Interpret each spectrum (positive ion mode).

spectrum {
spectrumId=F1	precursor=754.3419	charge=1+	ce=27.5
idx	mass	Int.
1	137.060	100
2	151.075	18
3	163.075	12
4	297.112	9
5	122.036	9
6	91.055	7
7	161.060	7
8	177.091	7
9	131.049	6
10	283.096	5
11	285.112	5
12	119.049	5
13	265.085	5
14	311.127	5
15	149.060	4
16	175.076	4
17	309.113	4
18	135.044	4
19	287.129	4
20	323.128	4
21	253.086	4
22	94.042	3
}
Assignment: Likely formula C40H48O13 ([M+NH4]+, ion C40H52NO13+).
Peak assignments: 91.055 C7H7+; 119.049 C8H7O+; 131.049 C9H7O+; 135.044 C8H7O2+; 137.060 C8H9O2+; 149.060 C9H9O2+; 151.075 C9H11O2+; 161.060 C10H9O2+; 163.075 C10H11O2+; 175.076 C11H11O2+; 177.091 C11H13O2+; 265.085 C17H13O3+; 283.096 C17H15O4+; 285.112 C17H17O4+; 297.112 C18H17O4+; 309.113 C19H17O4+; 311.127 C19H19O4+

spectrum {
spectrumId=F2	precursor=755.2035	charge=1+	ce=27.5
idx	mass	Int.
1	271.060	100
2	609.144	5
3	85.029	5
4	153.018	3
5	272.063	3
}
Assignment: Likely formula C33H38O20 ([M+H]+, ion C33H39O20+).
Peak assignments: 85.029 C4H5O2+; 271.060 C15H11O5+; 609.144 C27H29O16+ (C6H10O4 lost)

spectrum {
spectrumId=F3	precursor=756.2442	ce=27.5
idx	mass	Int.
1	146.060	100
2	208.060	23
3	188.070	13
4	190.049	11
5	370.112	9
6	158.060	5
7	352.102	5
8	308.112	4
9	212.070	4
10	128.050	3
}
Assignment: Not annotated.

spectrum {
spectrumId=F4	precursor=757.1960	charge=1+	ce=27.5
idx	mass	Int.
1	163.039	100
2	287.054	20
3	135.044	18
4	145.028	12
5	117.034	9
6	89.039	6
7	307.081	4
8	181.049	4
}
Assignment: The ion is C36H37O18+. Likely class: Flavonoids.
Peak assignments: 89.039 C7H5+; 117.034 C8H5O+; 135.044 C8H7O2+; 145.028 C9H5O2+; 163.039 C9H7O3+; 287.054 C15H11O6+; 307.081 C15H15O7+

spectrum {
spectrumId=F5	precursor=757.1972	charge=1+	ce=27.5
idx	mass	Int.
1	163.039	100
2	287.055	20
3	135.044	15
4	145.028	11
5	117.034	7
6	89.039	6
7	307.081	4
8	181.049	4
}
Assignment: The ion is C36H37O18+.
Peak assignments: 89.039 C7H5+; 117.034 C8H5O+; 135.044 C8H7O2+; 145.028 C9H5O2+; 163.039 C9H7O3+; 287.055 C15H11O6+; 307.081 C15H15O7+

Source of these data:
Study organism: Clematis chinensis
Acquired on: Q Exactive
Data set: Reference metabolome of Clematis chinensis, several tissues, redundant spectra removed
